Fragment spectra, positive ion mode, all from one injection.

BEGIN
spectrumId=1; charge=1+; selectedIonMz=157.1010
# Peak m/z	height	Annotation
56.965	3.1
74.938	2.4
79.054	2.6	C6H7+
91.054	4.7	C7H7+
93.070	1.5
106.992	1.4
110.071	7.0
115.054	4.2	C9H7+
115.964	4.5
125.002	2.5
128.062	3.4
129.070	44.0	C10H9+
130.073	2.1
133.975	1.5
134.048	2.8
142.078	14.7	C11H10+•
143.054	2.4
157.101	100.0	C12H13+ precursor
END
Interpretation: The ion is C12H13+. Estimated probability 1.00. Observed at 3.4 min.

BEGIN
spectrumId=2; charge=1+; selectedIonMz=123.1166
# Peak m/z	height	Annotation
55.055	4.7	C4H7+
56.965	6.0
57.070	3.8
67.055	38.6	C5H7+
79.018	13.9
79.054	21.1	C6H7+
80.050	3.7
81.070	100.0	C6H9+
82.014	3.5
88.023	9.3
93.070	5.1	C7H9+
95.049	10.3
95.085	30.9	C7H11+
96.044	3.1
96.081	4.4
100.024	17.1
105.070	3.3
118.035	5.9
123.117	24.1	C9H15+ precursor
END
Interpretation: The ion is C9H15+. Possibly formed in the source. Estimated probability 1.00. Observed at 3.4 min.

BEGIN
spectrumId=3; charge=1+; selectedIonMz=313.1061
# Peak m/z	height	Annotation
207.080	4.3	C15H11O+
211.075	7.1	C14H11O2+
221.096	6.4	C16H13O+
225.091	37.6	C15H13O2+
239.107	5.6	C16H15O2+
249.091	14.3	C17H13O2+
253.085	85.1	C16H13O3+
254.089	6.6
267.101	35.2	C17H15O3+
271.096	7.1	C16H15O4+
277.085	7.3	C18H13O3+
295.096	100.0	C18H15O4+
296.099	8.3
313.106	78.2	C18H17O5+ precursor
END
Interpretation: C18H17O5+; most likely C18H16O5 as [M+H]+. No structure assigned. Estimated probability 0.90. Observed at 3.4 min.

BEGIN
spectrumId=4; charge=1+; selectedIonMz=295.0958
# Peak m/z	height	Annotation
107.049	1.9	C7H7O+
173.059	1.5
207.080	2.6	C15H11O+
210.067	1.4
211.075	2.0	C14H11O2+
221.096	11.4	C16H13O+
225.091	14.1	C15H13O2+
239.106	2.0	C16H15O2+
249.091	19.6	C17H13O2+
250.094	1.6
253.085	16.6	C16H13O3+
254.089	1.3
267.101	39.3	C17H15O3+
268.104	3.2
277.085	8.2	C18H13O3+
295.096	100.0	C18H15O4+ precursor
END
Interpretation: The ion is C18H15O4+. Estimated probability 1.00. Observed at 3.4 min.

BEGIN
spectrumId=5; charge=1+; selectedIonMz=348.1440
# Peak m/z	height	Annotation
221.096	5.8	C16H13O+
225.091	6.8	C15H13O2+
249.091	12.5	C17H13O2+
253.086	9.7	C16H13O3+
267.101	29.9	C17H15O3+
277.086	3.7
295.096	100.0	C18H15O4+
296.099	9.6
313.106	8.8	C18H17O5+
END
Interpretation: C18H22NO6+; most likely C18H18O6 as [M+NH4]+. No structure assigned. Estimated probability 0.97. Observed at 3.4 min.
Chance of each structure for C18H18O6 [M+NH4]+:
O=C(O)CCc1ccc(O)c(-c2cc(CCC(=O)O)ccc2O)c1: 0.09
2,2-bis(3-hydroxyphenyl)hexanedioic acid, O=C(O)CCCC(C(=O)O)(c1cccc(O)c1)c1cccc(O)c1: 0.04
O=C(O)CCc1cccc(O)c1-c1c(O)cccc1CCC(=O)O (in silico): 0.03
not listed: 0.84

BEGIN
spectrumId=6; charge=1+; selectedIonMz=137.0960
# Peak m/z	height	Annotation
53.039	5.9	C4H5+
55.055	8.4	C4H7+
57.034	2.9	C3H5O+
65.039	2.5	C5H5+
67.055	56.1	C5H7+
69.034	7.5	C4H5O+
69.070	31.5	C5H9+
71.049	2.5	C4H7O+
79.054	14.2	C6H7+
81.033	13.0	C5H5O+
81.070	30.2	C6H9+
91.054	26.0	C7H7+
93.070	21.1	C7H9+
95.049	37.2	C6H7O+
95.085	27.8	C7H11+
96.044	7.1
107.086	6.9	C8H11+
108.081	2.4
109.065	14.0	C7H9O+
109.101	34.5	C8H13+
114.970	6.8
119.085	14.2	C9H11+
122.036	6.1
126.055	2.0
137.096	100.0	C9H13O+ precursor
END
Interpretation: The ion is C9H13O+. Estimated probability 1.00. Observed at 3.5 min.

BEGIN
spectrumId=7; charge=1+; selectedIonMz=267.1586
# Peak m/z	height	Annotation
59.050	18.6	C3H7O+
69.070	9.8	C5H9+
79.054	12.4	C6H7+
81.070	12.9	C6H9+
83.049	11.3	C5H7O+
83.086	10.9	C6H11+
93.070	19.0	C7H9+
95.085	13.0	C7H11+
105.070	17.1	C8H9+
107.049	22.4	C7H7O+
107.086	37.3	C8H11+
119.086	9.6	C9H11+
121.101	42.5	C9H13+
123.080	16.6	C8H11O+
125.059	4.7	C7H9O2+
125.096	12.2	C8H13O+
133.101	4.9	C10H13+
143.085	4.8	C11H11+
145.101	23.8	C11H13+
147.080	22.6	C10H11O+
153.090	5.2	C9H13O2+
161.133	22.5	C12H17+
167.107	13.5	C10H15O2+
175.148	12.2	C13H19+
185.132	43.6	C14H17+
191.106	9.3	C12H15O2+
193.086	12.2	C11H13O3+
203.143	86.6	C14H19O+
207.139	5.8	C13H19O2+
221.096	5.9
221.154	12.7	C14H21O2+
231.137	32.4	C15H19O2+
249.091	10.6
249.148	83.9	C15H21O3+
250.149	5.3
267.159	100.0	C15H23O4+ precursor
END
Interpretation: C15H23O4+; most likely C15H22O4 as [M+H]+. No structure assigned. Estimated probability 0.94. Observed at 3.5 min.

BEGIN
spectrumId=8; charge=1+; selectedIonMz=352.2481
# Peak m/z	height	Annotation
55.055	2.8	C4H7+
69.070	1.4	C5H9+
72.081	1.7
81.070	3.3	C6H9+
83.085	1.9	C6H11+
84.081	3.1
95.086	2.6	C7H11+
101.060	1.6	C5H9O2+
105.070	1.4	C8H9+
107.086	2.3	C8H11+
109.101	2.3	C8H13+
119.086	1.4
121.102	2.3	C9H13+
123.117	2.2	C9H15+
131.086	1.9	C10H11+
133.101	1.5	C10H13+
134.097	5.3
135.080	1.7	C9H11O+
145.102	2.3	C11H13+
151.112	1.5	C10H15O+
157.101	2.6	C12H13+
159.118	1.9	C12H15+
162.091	1.5	C10H12NO+
185.133	1.8	C14H17+
197.130	2.5
211.149	2.5
234.149	1.8	C14H20NO2+
252.160	2.6	C14H22NO3+
252.185	1.7
257.020	1.4
261.154	1.8
272.202	1.6
309.163	1.5
334.201	3.3
335.232	1.8
352.250	100.0	C20H34NO4+ precursor
END
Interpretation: The ion is C20H34NO4+. Estimated probability 0.98. Observed at 3.5 min.

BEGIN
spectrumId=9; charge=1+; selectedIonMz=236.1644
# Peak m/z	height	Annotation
55.055	7.2	C4H7+
67.055	3.4	C5H7+
69.070	7.3	C5H9+
79.054	3.6	C6H7+
80.050	26.9	C5H6N+
81.070	12.1	C6H9+
83.049	3.3
84.081	2.5
91.054	2.5
93.070	4.3	C7H9+
94.065	2.8
95.049	2.8
95.086	18.1	C7H11+
101.060	14.4	C5H9O2+
105.070	3.5	C8H9+
107.085	8.6	C8H11+
109.064	2.9
109.101	11.5	C8H13+
119.086	6.4	C9H11+
121.101	9.6	C9H13+
135.117	2.7
136.112	7.7	C9H14N+
150.091	7.2	C9H12NO+
161.133	2.7
162.091	11.6	C10H12NO+
177.127	6.8	C12H17O+
180.102	81.8	C10H14NO2+
181.105	2.6
191.142	3.4	C13H19O+
194.117	7.7	C11H16NO2+
218.154	26.1	C14H20NO+
236.164	100.0	C14H22NO2+ precursor
END
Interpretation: The ion is C14H22NO2+. Estimated probability 0.99. Observed at 3.5 min.

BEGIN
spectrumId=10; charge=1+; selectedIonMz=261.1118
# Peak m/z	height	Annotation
67.055	10.0	C5H7+
85.065	15.6	C5H9O+
91.054	8.8	C7H7+
93.070	5.4	C7H9+
95.049	22.3	C6H7O+
103.054	9.1	C8H7+
105.070	8.3	C8H9+
113.060	100.0	C6H9O2+
115.054	4.5	C9H7+
119.086	8.7	C9H11+
121.065	8.4	C8H9O+
131.049	15.9	C9H7O+
133.065	16.8	C9H9O+
133.101	8.9	C10H13+
143.085	4.7	C11H11+
145.101	4.5	C11H13+
149.024	4.9	C8H5O3+
149.060	10.2	C9H9O2+
157.101	4.7	C12H13+
159.044	10.4	C10H7O2+
159.117	5.2	C12H15+
163.076	4.9	C10H11O2+
165.070	12.5	C13H9+
166.078	32.3	C13H10+•
173.060	12.9	C11H9O2+
175.039	43.9	C10H7O3+
177.054	18.7	C10H9O3+
181.101	31.6	C14H13+
191.034	18.1	C10H7O4+
199.112	35.3	C14H15O+
201.091	9.1	C13H13O2+
205.050	21.3	C11H9O4+
215.107	12.2	C14H15O2+
225.091	18.7	C15H13O2+
243.101	69.0	C15H15O3+
261.111	79.5	C15H17O4+ precursor
END
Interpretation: The ion is C15H17O4+. Estimated probability 1.00. Observed at 3.5 min.

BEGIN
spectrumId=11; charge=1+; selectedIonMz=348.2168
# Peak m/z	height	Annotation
55.055	7.4	C4H7+
83.049	2.7	C5H7O+
101.060	10.2	C5H9O2+
105.070	1.2
118.065	1.5	C8H8N+
162.091	1.2
202.160	1.2
230.154	36.0	C15H20NO+
231.156	2.2
248.164	11.1	C15H22NO2+
348.217	100.0	C20H30NO4+ precursor
END
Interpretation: Tentative composition C20H30NO4+. Estimated probability 0.89. Observed at 3.5 min.
Chance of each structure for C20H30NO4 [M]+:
O=C(O)CCCCCCCC=Cc1cccc[n+]1CCCCC(=O)O (in silico): 0.13
O=C(O)CCCCCCCC=Cc1ccc[n+](CCCCC(=O)O)c1 (in silico): 0.04
not listed: 0.83

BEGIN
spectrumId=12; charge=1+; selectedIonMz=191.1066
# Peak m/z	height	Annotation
55.018	5.3	C3H3O+
67.054	7.4	C5H7+
79.054	6.5	C6H7+
81.070	8.2	C6H9+
91.054	8.9	C7H7+
93.070	12.9	C7H9+
97.065	4.4	C6H9O+
105.070	5.2	C8H9+
107.049	3.4	C7H7O+
107.085	9.7	C8H11+
109.065	2.2
111.044	6.2	C6H7O2+
117.070	7.9	C9H9+
119.085	10.8	C9H11+
121.065	4.5	C8H9O+
121.101	14.4	C9H13+
125.060	3.1	C7H9O2+
129.070	5.7	C10H9+
131.085	23.7	C10H11+
135.080	3.3	C9H11O+
135.117	15.4	C10H15+
145.064	4.1	C10H9O+
145.101	35.4	C11H13+
147.080	2.8
147.117	2.7
149.096	6.2	C10H13O+
155.085	7.9	C12H11+
163.112	74.1	C11H15O+
164.115	3.8
173.096	33.4	C12H13O+
181.122	5.0
191.106	100.0	C12H15O2+ precursor
END
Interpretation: The ion is C12H15O2+. Estimated probability 1.00. Observed at 3.5 min.
Chance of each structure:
CCC=Cc1oc(O)c2c1CCC=C2 as [M+H]+: 0.09
O=C1CC2CCC(=O)C2CC=CCCO1 as [M+H-H2O]+: 0.05
O=C(O)CCCCCCC1=CC=CC1=O as [M+H-H2O]+ (in silico): 0.04
not listed: 0.82

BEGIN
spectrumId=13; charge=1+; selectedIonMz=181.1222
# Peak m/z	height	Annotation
55.018	14.5	C3H3O+
55.055	6.4	C4H7+
56.965	3.9
67.055	24.0	C5H7+
69.070	6.5	C5H9+
71.049	4.1	C4H7O+
79.054	20.9	C6H7+
81.070	18.9	C6H9+
83.049	51.5	C5H7O+
83.086	5.1	C6H11+
85.065	7.5	C5H9O+
91.054	12.7	C7H7+
93.070	43.9	C7H9+
95.049	12.2	C6H7O+
95.085	3.9	C7H11+
97.065	13.3	C6H9O+
99.080	6.2	C6H11O+
105.070	4.6	C8H9+
107.049	9.8	C7H7O+
107.085	16.4	C8H11+
109.065	4.4	C7H9O+
111.044	8.6	C6H7O2+
111.080	77.1	C7H11O+
117.070	7.6	C9H9+
119.085	12.5	C9H11+
120.081	11.4
121.065	8.1	C8H9O+
121.101	46.3	C9H13+
125.060	4.8	C7H9O2+
135.081	4.7	C9H11O+
135.117	29.4	C10H15+
138.091	12.1
145.101	18.8	C11H13+
153.127	9.4	C10H17O+
163.112	48.1	C11H15O+
181.122	100.0	C11H17O2+ precursor
END
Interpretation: The ion is best explained as C11H17O2+. Observed at 3.5 min.

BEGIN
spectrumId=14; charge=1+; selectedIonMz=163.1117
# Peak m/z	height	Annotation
55.018	4.6	C3H3O+
55.055	1.7	C4H7+
67.055	10.9	C5H7+
69.070	4.2	C5H9+
79.054	13.2	C6H7+
80.945	2.1
81.034	1.8	C5H5O+
81.070	10.5	C6H9+
83.049	3.1	C5H7O+
91.054	11.3	C7H7+
93.070	24.0	C7H9+
94.073	0.8
95.049	4.8	C6H7O+
95.086	1.7	C7H11+
97.065	4.3	C6H9O+
100.024	2.2
105.070	4.5	C8H9+
107.049	6.7	C7H7O+
107.085	15.5	C8H11+
109.065	1.6	C7H9O+
116.966	4.5
117.070	7.1	C9H9+
119.085	13.2	C9H11+
121.065	8.3	C8H9O+
121.101	15.2	C9H13+
130.077	0.9
131.049	1.8
133.101	1.0	C10H13+
135.080	3.9	C9H11O+
135.117	14.3	C10H15+
136.076	2.4
139.982	8.4
140.030	1.0
145.101	18.2	C11H13+
146.104	1.9
163.112	100.0	C11H15O+ precursor
END
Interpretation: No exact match. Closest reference: Dihydrojasmonic Acid, CCCCCC1C(=O)CCC1CC(=O)O ([M+H-2H2O]+ 177.1274), shifted by -14.0157 (-CH2). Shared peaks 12, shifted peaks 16. Ion formula C11H15O+. The scaffold is a hypothesis. May be an in-source fragment of scan 12. Observed at 3.5 min.

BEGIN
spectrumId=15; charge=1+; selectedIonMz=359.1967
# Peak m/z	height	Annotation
130.065	3.8
144.081	6.9	C10H10N+
156.081	3.3
159.092	3.4
168.081	7.0	C12H10N+
170.097	4.0	C12H12N+
180.080	5.0	C13H10N+
182.060	3.2
254.154	3.5
272.163	4.4
280.168	4.9
282.149	5.4	C18H20NO2+
286.180	10.6	C18H24NO2+
287.175	5.4	C17H23N2O2+
296.163	8.5
298.179	9.7	C19H24NO2+
306.147	4.5	C20H20NO2+
313.190	4.6	C19H25N2O2+
315.207	5.6	C19H27N2O2+
324.159	38.3	C20H22NO3+
325.161	4.6
342.170	100.0	C20H24NO4+
343.173	13.1
359.197	15.1	C20H27N2O4+ precursor
END
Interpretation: C20H27N2O4+; most likely C20H26N2O4 as [M+H]+. No structure assigned. Estimated probability 0.90. Observed at 3.6 min.
Chance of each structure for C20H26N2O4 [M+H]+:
O=C(O)CCCCCCCC1NC(C(=O)O)Cc2c1[nH]c1ccccc21 (in silico): 0.17
not listed: 0.83

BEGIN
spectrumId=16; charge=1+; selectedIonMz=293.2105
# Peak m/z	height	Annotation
55.055	12.3	C4H7+
67.055	25.5	C5H7+
69.070	18.4	C5H9+
71.086	13.4	C5H11+
79.054	18.3	C6H7+
81.070	42.3	C6H9+
83.086	11.6	C6H11+
91.054	17.3	C7H7+
93.070	23.7	C7H9+
95.049	35.0	C6H7O+
95.086	27.2	C7H11+
97.065	12.0	C6H9O+
99.080	12.7	C6H11O+
105.070	21.7	C8H9+
107.086	19.3	C8H11+
108.081	14.7
109.065	25.5	C7H9O+
109.101	13.6	C8H13+
119.086	24.6	C9H11+
121.101	12.1	C9H13+
123.080	41.6	C8H11O+
131.085	13.5	C10H11+
133.101	20.8	C10H13+
137.096	18.1	C9H13O+
147.116	15.4	C11H15+
149.096	11.0	C10H13O+
151.075	19.7	C9H11O2+
151.112	54.7	C10H15O+
159.116	15.6	C12H15+
163.111	17.4	C11H15O+
165.127	16.6	C11H17O+
168.102	33.0
177.127	17.4	C12H17O+
257.189	12.3	C18H25O+
275.200	52.3	C18H27O2+
293.210	100.0	C18H29O3+ precursor
END
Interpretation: The ion is C18H29O3+. Likely class: Fatty Acyls. Estimated probability 1.00. Observed at 3.6 min.

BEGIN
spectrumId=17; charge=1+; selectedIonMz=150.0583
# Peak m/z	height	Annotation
56.050	100.0	C3H6N+
61.011	37.1	C2H5S+
67.055	7.6
74.024	4.7	C2H4NO2+
74.060	7.9	C3H8NO+
79.054	7.9
81.070	17.0
87.026	13.2	C4H7S+
91.054	11.6
93.070	19.8
95.049	5.8
95.086	7.7
102.055	23.1	C4H8NO2+
104.053	96.6	C4H10NS+
105.070	9.4
106.065	3.1
107.049	6.5
107.086	15.1
121.065	6.5
121.101	8.6
122.019	5.5
133.032	58.9	C5H9O2S+
133.101	6.3
150.057	7.3	C5H12NO2S+ precursor
END
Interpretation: Tentative: Methionine (C5H11NO2S, [M+H]+), CSCCC(N)C(=O)O, or a close isomer. Observed at 3.6 min.

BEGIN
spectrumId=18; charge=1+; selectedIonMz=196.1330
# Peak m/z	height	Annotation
67.055	3.8
69.070	3.0
70.065	100.0	C4H8N+
72.937	8.4
79.054	8.8	C6H7+
81.070	27.6	C6H9+
93.070	22.5	C7H9+
95.086	11.4	C7H11+
99.081	3.1
105.070	3.4
107.085	4.8	C8H11+
108.081	9.2	C7H10N+
113.964	57.4
121.101	3.4
131.085	4.2	C10H11+
131.974	29.7
133.101	4.1	C10H13+
135.117	21.1	C10H15+
136.047	3.9
136.120	4.4
149.096	3.3
149.132	4.9
177.127	8.5
196.133	11.8	C11H18NO2+ precursor
END
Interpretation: The ion is C11H18NO2+. Estimated probability 0.99. Observed at 3.6 min.
Chance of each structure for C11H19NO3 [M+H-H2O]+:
1-(4-methylpentanoyl)pyrrolidine-2-carboxylic acid, CC(C)CCC(=O)N1CCCC1C(=O)O (in silico): 0.08
1-hexanoylpyrrolidine-2-carboxylic acid, CCCCCC(=O)N1CCCC1C(=O)O: 0.06
not listed: 0.86

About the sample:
Organism: Mus musculus
Mass spectrometer: Q Exactive
This injection: latitude and longitude as deposited: 42.06 N, 87.67 W; time: surgery; strain: C57BL/6N; treatment: BBS (control); method: C18 reverse phase, positive mode, Q Exactive; material: stool; extract: methanol-water (1:1); sleep: ad libitum
Data set: ONR Primary - Stool
